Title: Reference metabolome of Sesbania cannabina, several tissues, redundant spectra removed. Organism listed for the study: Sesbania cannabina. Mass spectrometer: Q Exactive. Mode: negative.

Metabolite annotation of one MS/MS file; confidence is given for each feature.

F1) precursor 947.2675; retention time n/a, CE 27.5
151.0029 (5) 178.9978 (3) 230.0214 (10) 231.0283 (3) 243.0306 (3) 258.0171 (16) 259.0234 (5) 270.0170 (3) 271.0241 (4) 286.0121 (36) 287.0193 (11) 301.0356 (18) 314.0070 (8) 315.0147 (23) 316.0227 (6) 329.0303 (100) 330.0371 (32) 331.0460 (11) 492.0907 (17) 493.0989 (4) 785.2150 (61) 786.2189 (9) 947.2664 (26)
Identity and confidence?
C40H51O26-; most likely C40H52O26 as [M-H]-. No structure assigned. Class: Flavonoids. (p = 0.98).
Assigned peaks: 947.2664 precursor; 785.2150 C34H41O21-; 493.0989 C22H21O13-; 492.0907 C22H20O13-•; 331.0460 C16H11O8-; 330.0371 C16H10O8-•; 329.0303 C16H9O8-; 301.0356 C15H9O7-

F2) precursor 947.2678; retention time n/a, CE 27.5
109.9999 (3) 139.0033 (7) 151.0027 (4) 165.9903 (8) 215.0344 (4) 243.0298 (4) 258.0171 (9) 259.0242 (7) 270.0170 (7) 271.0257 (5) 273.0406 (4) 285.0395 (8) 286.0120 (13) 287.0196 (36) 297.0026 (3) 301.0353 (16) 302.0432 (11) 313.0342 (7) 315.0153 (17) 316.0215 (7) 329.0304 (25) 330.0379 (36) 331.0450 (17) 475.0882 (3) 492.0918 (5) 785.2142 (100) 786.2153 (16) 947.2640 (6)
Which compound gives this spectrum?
C40H51O26-; most likely C40H52O26 as [M-H]-. No structure assigned. (p = 0.98).
Assigned peaks: 947.2640 precursor; 785.2142 C34H41O21-; 331.0450 C16H11O8-; 330.0379 C16H10O8-•; 329.0304 C16H9O8-; 302.0432 C15H10O7-•; 301.0353 C15H9O7-; 259.0242 C13H7O6-; 243.0298 C13H7O5-

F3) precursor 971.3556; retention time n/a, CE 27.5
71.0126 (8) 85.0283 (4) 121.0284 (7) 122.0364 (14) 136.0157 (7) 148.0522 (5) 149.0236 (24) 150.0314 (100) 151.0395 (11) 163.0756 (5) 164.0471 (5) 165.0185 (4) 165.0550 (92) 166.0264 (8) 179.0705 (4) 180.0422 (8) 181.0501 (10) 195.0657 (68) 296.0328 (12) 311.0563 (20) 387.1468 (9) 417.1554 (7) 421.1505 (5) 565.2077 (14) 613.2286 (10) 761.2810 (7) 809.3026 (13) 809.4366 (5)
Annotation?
C48H59O21-; most likely C48H60O21 as [M-H]-. No structure assigned. (p = 0.96).
Assigned peaks: 809.3026 C42H49O16-; 761.2810 C41H45O14-; 613.2286 C32H37O12-; 565.2077 C31H33O10-; 421.1505 C21H25O9-; 417.1554 C22H25O8-; 311.0563 C17H11O6-; 195.0657 C10H11O4-; 181.0501 C9H9O4-; 179.0705 C10H11O3-; 165.0550 C9H9O3-; 165.0185 C8H5O4-; 163.0756 C10H11O2-; 151.0395 C8H7O3-; 150.0314 C8H6O3-•; 149.0236 C8H5O3-; 122.0364 C7H6O2-•

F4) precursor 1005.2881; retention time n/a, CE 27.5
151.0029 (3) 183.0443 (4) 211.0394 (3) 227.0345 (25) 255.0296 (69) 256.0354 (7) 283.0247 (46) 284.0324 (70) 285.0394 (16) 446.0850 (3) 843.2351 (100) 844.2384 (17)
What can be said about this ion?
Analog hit: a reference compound | CC1OC(OCC2OC(Oc3c(-c4ccc(O)cc4)oc4cc(OC5OC(CO)C(O)C(O)C5OC5OC(C)C(O)C(O)C5O)cc(O)c4c3=O)C(O)C(O)C2O)C(O)C(O)C1O | [M-H]- | delta +104.0262 | +C7H4O. (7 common, 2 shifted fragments) So [M-H]- of C46H54O25. The scaffold is a hypothesis.
Assigned peaks: 843.2351 C40H43O20-; 284.0324 C15H8O6-•; 227.0345 C13H7O4-

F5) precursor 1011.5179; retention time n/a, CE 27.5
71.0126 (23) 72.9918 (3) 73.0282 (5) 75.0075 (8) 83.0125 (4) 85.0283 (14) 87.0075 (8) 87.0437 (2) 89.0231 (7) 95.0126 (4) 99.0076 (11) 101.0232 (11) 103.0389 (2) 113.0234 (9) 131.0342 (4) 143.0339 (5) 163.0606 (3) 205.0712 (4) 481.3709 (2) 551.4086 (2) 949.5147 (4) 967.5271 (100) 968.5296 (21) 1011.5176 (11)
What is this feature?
C51H79O20-; most likely C51H80O20 as [M-H]-. No structure assigned. Class: Prenol lipids. (p = 0.99).
Assigned peaks: 1011.5176 precursor; 967.5271 C50H79O18-; 949.5147 C50H77O17-; 205.0712 C8H13O6-; 131.0342 C5H7O4-

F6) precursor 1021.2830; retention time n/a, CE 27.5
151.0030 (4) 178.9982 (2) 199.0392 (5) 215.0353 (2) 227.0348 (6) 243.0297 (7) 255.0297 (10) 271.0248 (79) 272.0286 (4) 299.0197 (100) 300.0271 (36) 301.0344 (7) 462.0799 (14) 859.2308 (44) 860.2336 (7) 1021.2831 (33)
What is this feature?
C46H53O26-; most likely C46H54O26 as [M-H]-. No structure assigned. (p = 0.94).
Assigned peaks: 1021.2831 precursor; 859.2308 C40H43O21-; 462.0799 C21H18O12-•; 300.0271 C15H8O7-•; 243.0297 C13H7O5-; 227.0348 C13H7O4-; 199.0392 C12H7O3-

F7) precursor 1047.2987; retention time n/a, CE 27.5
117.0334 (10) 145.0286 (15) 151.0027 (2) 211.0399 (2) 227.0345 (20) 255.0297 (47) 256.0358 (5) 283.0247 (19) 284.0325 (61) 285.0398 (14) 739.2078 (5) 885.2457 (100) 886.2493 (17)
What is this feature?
Level 3: related to the [M-H]- ion of a known compound, CC1OC(OCC2OC(Oc3c(-c4ccc(O)cc4)oc4cc(OC5OC(CO)C(O)C(O)C5OC5OC(C)C(O)C(O)C5O)cc(O)c4c3=O)C(O)C(O)C2O)C(O)C(O)C1O, with +C9H6O2 (+146.0368 Da). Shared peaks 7, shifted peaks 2. So [M-H]- of C48H56O26. Suggests a coumaroyl group added. The scaffold is a hypothesis.
Assigned peaks: 885.2457 C42H45O21-; 739.2078 C33H39O19-; 285.0398 C15H9O6-; 284.0325 C15H8O6-•; 227.0345 C13H7O4-

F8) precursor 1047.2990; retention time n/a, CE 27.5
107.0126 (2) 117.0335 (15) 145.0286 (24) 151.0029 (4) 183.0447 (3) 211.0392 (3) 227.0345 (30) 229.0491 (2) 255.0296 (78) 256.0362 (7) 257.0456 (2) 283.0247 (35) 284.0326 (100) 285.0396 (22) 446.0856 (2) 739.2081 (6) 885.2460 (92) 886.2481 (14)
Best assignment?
C48H55O26-; most likely C48H56O26 as [M-H]-. No structure assigned. Class: Flavonoids. (p = 0.97).
Assigned peaks: 885.2460 C42H45O21-; 739.2081 C33H39O19-; 285.0396 C15H9O6-; 284.0326 C15H8O6-•; 227.0345 C13H7O4-

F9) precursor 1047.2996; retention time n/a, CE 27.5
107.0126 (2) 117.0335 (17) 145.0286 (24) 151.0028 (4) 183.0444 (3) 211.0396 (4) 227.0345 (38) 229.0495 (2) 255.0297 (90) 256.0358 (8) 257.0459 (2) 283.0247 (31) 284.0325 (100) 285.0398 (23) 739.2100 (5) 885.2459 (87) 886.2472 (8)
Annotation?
C48H55O26-; most likely C48H56O26 as [M-H]-. No structure assigned. (p = 0.97).
Assigned peaks: 885.2459 C42H45O21-; 739.2100 C33H39O19-; 285.0398 C15H9O6-; 284.0325 C15H8O6-•; 227.0345 C13H7O4-; 145.0286 C9H5O2-

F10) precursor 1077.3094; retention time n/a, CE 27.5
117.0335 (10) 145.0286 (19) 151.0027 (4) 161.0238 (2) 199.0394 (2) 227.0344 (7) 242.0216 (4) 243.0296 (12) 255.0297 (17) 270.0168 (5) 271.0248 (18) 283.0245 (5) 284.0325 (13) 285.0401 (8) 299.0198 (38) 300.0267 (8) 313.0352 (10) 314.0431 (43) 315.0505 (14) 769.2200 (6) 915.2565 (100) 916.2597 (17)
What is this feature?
C49H57O27-; most likely C49H58O27 as [M-H]-. No structure assigned. (p = 0.92).
Assigned peaks: 915.2565 C43H47O22-; 769.2200 C34H41O20-; 315.0505 C16H11O7-; 314.0431 C16H10O7-•; 313.0352 C16H9O7-; 285.0401 C15H9O6-; 284.0325 C15H8O6-•; 243.0296 C13H7O5-; 227.0344 C13H7O4-; 145.0286 C9H5O2-

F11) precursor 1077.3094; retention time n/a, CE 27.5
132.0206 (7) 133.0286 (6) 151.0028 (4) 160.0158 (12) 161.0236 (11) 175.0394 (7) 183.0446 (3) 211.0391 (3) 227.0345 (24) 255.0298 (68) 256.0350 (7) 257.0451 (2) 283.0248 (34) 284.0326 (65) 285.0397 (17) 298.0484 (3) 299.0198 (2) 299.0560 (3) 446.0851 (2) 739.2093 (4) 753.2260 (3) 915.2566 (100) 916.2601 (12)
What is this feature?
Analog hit: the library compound | CC1OC(OCC2OC(Oc3c(-c4ccc(O)cc4)oc4cc(OC5OC(CO)C(O)C(O)C5OC5OC(C)C(O)C(O)C5O)cc(O)c4c3=O)C(O)C(O)C2O)C(O)C(O)C1O | [M-H]- | delta +176.0473 | +C10H8O3. (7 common, 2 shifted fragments) Likely C49H58O27, observed as [M-H]-. Treat the relationship as a lead only.
Assigned peaks: 915.2566 C43H47O22-; 739.2093 C33H39O19-; 285.0397 C15H9O6-; 284.0326 C15H8O6-•; 257.0451 C14H9O5-; 227.0345 C13H7O4-

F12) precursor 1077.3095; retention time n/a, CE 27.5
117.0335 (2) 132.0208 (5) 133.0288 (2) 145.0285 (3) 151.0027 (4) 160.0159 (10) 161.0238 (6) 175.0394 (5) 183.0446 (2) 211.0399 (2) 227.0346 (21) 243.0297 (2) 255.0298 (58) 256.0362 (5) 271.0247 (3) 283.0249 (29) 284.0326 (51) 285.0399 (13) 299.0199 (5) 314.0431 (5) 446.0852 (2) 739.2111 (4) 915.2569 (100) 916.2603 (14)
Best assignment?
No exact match. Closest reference: a known compound, CC1OC(OCC2OC(Oc3c(-c4ccc(O)cc4)oc4cc(OC5OC(CO)C(O)C(O)C5OC5OC(C)C(O)C(O)C5O)cc(O)c4c3=O)C(O)C(O)C2O)C(O)C(O)C1O ([M-H]- 901.2619), shifted by +176.0473 (+C10H8O3). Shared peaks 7, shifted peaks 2. So [M-H]- of C49H58O27. Treat the relationship as a lead only.
Assigned peaks: 915.2569 C43H47O22-; 739.2111 C33H39O19-; 285.0399 C15H9O6-; 284.0326 C15H8O6-•; 227.0346 C13H7O4-
